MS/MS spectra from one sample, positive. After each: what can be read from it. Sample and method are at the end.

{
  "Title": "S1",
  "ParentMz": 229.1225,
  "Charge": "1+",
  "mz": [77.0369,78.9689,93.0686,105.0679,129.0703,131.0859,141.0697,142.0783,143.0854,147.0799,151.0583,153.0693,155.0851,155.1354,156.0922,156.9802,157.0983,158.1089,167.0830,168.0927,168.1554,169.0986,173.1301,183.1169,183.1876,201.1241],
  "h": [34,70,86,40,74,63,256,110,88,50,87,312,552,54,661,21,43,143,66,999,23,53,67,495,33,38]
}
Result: The ion is C15H17O2+. Confidence 1.00. tR 3.9 min.
Fragment ions: 183.1169: C14H15+ loss of CH2O2 | 168.0927: C13H12+• | 158.1089: C12H14+• | 156.0922: C12H12+• | 155.0851: C12H11+ loss of C3H6O2 | 153.0693: C12H9+ loss of C3H8O2 | 147.0799: C10H11O+ loss of C5H6O | 143.0854: C11H11+ loss of C4H6O2 | 142.0783: C11H10+• | 141.0697: C11H9+ loss of C4H8O2 | 131.0859: C10H11+ loss of C5H6O2 | 129.0703: C10H9+ | 93.0686: C7H9+
Ranked candidates for C15H16O2 [M+H]+: 11% Chamazulenecarboxylic acid, Cc1ccc(C(C)C(=O)O)cc2c(C)ccc1-2 | 89% none of these

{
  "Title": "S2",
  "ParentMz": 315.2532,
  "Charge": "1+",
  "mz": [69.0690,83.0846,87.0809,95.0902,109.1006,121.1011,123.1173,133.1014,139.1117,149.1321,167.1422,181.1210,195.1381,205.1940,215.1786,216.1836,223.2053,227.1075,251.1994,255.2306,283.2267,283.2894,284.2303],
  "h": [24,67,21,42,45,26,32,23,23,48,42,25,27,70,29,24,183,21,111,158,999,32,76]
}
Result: Likely formula C18H34O4 ([M+H]+, ion C18H35O4+). Class: Fatty Acyls. Confidence 0.97. tR 4.8 min.
Fragment ions: 283.2267: C17H31O3+ loss of CH4O | 255.2306: C16H31O2+ loss of C2H4O2 | 251.1994: C16H27O2+ loss of C2H8O2 | 223.2053: C15H27O+ loss of C3H8O3 | 205.1940: C15H25+ | 167.1422: C11H19O+ | 149.1321: C11H17+ | 109.1006: C8H13+ | 83.0846: C6H11+
Ranked candidates for C18H34O4 [M+H]+: 48% Dimethyl hexadecanedioate, COC(=O)CCCCCCCCCCCCCCC(=O)OC | 52% none of these

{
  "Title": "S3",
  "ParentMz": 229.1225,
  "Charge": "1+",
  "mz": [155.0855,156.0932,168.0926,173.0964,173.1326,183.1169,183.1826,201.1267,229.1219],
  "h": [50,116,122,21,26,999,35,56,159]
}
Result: The ion is C15H17O2+. Confidence 1.00. tR 3.4 min.
Fragment ions: 229.1219: C15H17O2+ (precursor) | 201.1267: C14H17O+ loss of CO | 183.1169: C14H15+ loss of CH2O2 | 168.0926: C13H12+• | 156.0932: C12H12+• | 155.0855: C12H11+ loss of C3H6O2

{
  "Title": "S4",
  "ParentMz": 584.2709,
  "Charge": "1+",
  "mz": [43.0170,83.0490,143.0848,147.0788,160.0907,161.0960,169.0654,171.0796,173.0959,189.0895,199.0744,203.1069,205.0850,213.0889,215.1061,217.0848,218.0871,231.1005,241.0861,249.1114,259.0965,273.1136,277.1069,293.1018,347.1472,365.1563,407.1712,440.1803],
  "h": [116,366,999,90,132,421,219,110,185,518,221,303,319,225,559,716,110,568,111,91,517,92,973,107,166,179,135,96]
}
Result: Likely formula C28H38O12 ([M+NH4]+, ion C28H42NO12+). Confidence 0.98. tR 2.4 min.
Fragment ions: 407.1712: C21H27O8+ | 365.1563: C19H25O7+ | 347.1472: C19H23O6+ | 293.1018: C15H17O6+ | 277.1069: C15H17O5+ | 259.0965: C15H15O4+ | 249.1114: C14H17O4+ | 241.0861: C15H13O3+ | 231.1005: C14H15O3+ | 217.0848: C13H13O3+ | 215.1061: C14H15O2+ | 213.0889: C14H13O2+ | 205.0850: C12H13O3+ | 203.1069: C13H15O2+ | 199.0744: C13H11O2+ | 189.0895: C12H13O2+ | 173.0959: C12H13O+ | 171.0796: C12H11O+ | 169.0654: C12H9O+ | 161.0960: C11H13O+ | 147.0788: C10H11O+ | 143.0848: C11H11+ | 83.0490: C5H7O+ | 43.0170: C2H3O+
Ranked candidates for C28H38O12 [M+NH4]+: 20% CC=C(C)C(=O)OC1C(C)=C2C(C1OC(C)=O)C(C)(OC(C)=O)CC(OC(=O)CCC)C1(O)C2OC(=O)C1(C)O | 80% none of these

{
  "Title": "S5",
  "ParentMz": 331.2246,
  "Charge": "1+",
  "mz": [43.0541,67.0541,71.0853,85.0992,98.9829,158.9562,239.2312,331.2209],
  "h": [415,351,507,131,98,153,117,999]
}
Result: Likely formula C19H32O3 ([M+Na]+, ion C19H32NaO3+). This ion alone may not settle the call. Confidence 0.90. tR 4.4 min.
Fragment ions: 331.2209: C19H32NaO3+ (precursor) | 71.0853: C5H11+ | 67.0541: C5H7+ | 43.0541: C3H7+

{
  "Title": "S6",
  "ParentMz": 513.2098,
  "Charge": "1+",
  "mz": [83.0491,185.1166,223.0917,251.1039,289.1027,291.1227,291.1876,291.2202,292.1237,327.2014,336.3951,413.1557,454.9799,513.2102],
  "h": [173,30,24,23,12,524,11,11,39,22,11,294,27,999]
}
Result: Likely formula C26H34O9 ([M+Na]+, ion C26H34NaO9+). Class: Benzodioxoles. Confidence 0.93. tR 4.1 min.
Fragment ions: 513.2102: C26H34NaO9+ (precursor) | 291.1227: C16H19O5+ | 251.1039: C15H16NaO2+ | 185.1166: C10H17O3+ | 83.0491: C5H7O+

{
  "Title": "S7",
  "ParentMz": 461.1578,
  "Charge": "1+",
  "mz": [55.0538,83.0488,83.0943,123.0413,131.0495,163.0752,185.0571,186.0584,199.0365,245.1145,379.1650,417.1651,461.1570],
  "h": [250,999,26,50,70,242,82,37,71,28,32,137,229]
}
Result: Likely formula C25H26O7 ([M+Na]+, ion C25H26NaO7+). Confidence 0.97. tR 3.2 min.
Fragment ions: 461.1570: C25H26NaO7+ (precursor) | 417.1651: C24H26NaO5+ loss of CO2 | 199.0365: C10H8NaO3+ | 185.0571: C10H10NaO2+ | 163.0752: C10H11O2+ | 131.0495: C9H7O+ | 123.0413: C5H8NaO2+ | 83.0488: C5H7O+ | 55.0538: C4H7+

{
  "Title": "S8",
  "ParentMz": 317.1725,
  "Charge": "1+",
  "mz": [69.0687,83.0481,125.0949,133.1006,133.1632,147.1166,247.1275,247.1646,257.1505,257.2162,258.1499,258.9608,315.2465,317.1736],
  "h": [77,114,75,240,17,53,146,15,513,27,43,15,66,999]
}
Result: Likely formula C17H26O4 ([M+Na]+, ion C17H26NaO4+). Confidence 0.94. tR 4.6 min.
Fragment ions: 317.1736: C17H26NaO4+ (precursor) | 257.1505: C15H22NaO2+ loss of C2H4O2 | 147.1166: C11H15+ | 133.1006: C10H13+ | 125.0949: C8H13O+ | 83.0481: C5H7O+ | 69.0687: C5H9+

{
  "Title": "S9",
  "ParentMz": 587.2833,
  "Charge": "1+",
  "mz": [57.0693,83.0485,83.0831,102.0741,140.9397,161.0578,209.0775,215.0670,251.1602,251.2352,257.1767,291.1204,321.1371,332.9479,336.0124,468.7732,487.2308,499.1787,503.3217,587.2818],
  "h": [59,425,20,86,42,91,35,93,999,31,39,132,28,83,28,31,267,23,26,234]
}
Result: Likely formula C30H44O10 ([M+Na]+, ion C30H44NaO10+). Class: Benzodioxoles. Confidence 0.93. tR 4.8 min.
Fragment ions: 587.2818: C30H44NaO10+ (precursor) | 251.1602: C13H24NaO3+ | 215.0670: C11H12NaO3+ | 161.0578: C8H10NaO2+ | 83.0485: C5H7O+ | 57.0693: C4H9+

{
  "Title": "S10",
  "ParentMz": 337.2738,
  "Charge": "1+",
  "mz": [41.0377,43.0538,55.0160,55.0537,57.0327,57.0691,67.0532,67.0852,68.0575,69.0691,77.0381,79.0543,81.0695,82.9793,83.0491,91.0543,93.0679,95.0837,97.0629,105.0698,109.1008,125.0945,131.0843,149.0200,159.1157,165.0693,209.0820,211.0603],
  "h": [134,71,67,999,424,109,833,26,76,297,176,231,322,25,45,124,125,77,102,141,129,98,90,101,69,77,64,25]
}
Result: The ion is C21H37O3+. Confidence 1.00. tR 4.0 min.
Fragment ions: 159.1157: C12H15+ | 131.0843: C10H11+ | 109.1008: C8H13+ | 105.0698: C8H9+ | 91.0543: C7H7+ | 83.0491: C5H7O+ | 81.0695: C6H9+ | 79.0543: C6H7+ | 77.0381: C6H5+ | 69.0691: C5H9+ | 67.0532: C5H7+ | 57.0691: C4H9+ | 57.0327: C3H5O+ | 55.0537: C4H7+ | 43.0538: C3H7+ | 41.0377: C3H5+

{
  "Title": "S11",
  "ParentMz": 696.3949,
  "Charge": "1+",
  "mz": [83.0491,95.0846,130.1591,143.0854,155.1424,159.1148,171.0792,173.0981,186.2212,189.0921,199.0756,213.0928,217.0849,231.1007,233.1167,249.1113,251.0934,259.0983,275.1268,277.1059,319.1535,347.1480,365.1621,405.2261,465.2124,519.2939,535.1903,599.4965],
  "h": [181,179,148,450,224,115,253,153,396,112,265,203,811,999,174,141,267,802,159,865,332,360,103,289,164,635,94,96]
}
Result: The ion is C36H58NO12+. Class: Carboxylic acids and derivatives. Confidence 0.93. tR 4.9 min.
Fragment ions: 519.2939: C29H43O8+ | 465.2124: C24H33O9+ | 405.2261: C23H33O6+ | 365.1621: C22H23NO4+• | 347.1480: C19H23O6+ | 319.1535: C18H23O5+ | 277.1059: C15H17O5+ | 275.1268: C16H19O4+ | 259.0983: C18H13NO+• | 251.0934: C16H13NO2+• | 249.1113: C14H17O4+ | 233.1167: C14H17O3+ | 231.1007: C14H15O3+ | 217.0849: C13H13O3+ | 199.0756: C13H11O2+ | 186.2212: C12H28N+ | 171.0792: C12H11O+ | 155.1424: C10H19O+ | 143.0854: C11H11+ | 95.0846: C7H11+ | 83.0491: C5H7O+

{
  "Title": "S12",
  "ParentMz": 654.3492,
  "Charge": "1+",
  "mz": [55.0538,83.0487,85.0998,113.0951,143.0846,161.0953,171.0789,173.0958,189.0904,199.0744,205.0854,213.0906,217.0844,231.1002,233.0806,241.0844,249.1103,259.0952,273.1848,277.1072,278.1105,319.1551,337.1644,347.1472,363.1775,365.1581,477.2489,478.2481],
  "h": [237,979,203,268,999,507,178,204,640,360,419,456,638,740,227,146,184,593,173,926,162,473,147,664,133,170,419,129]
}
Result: The ion is C33H52NO12+. Class: Carboxylic acids and derivatives. Confidence 0.93. tR 3.9 min.
Fragment ions: 477.2489: C26H37O8+ | 365.1581: C19H25O7+ | 363.1775: C20H27O6+ | 347.1472: C19H23O6+ | 337.1644: C18H25O6+ | 277.1072: C15H17O5+ | 273.1848: C18H25O2+ | 259.0952: C15H15O4+ | 249.1103: C14H17O4+ | 241.0844: C15H13O3+ | 233.0806: C13H13O4+ | 231.1002: C14H15O3+ | 217.0844: C13H13O3+ | 213.0906: C14H13O2+ | 205.0854: C12H13O3+ | 199.0744: C13H11O2+ | 189.0904: C12H13O2+ | 173.0958: C12H13O+ | 171.0789: C12H11O+ | 161.0953: C11H13O+ | 143.0846: C11H11+ | 113.0951: C7H13O+ | 85.0998: C6H13+ | 83.0487: C5H7O+ | 55.0538: C4H7+

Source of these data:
Organism or sample type: Thapsia garganica
Preparation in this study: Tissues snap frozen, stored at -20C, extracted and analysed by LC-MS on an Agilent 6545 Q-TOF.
Project: Thapsia Chemical Defense
Tags: Thapsia, Chemical defense, Thapsigargin, Nortrilobolide
Repository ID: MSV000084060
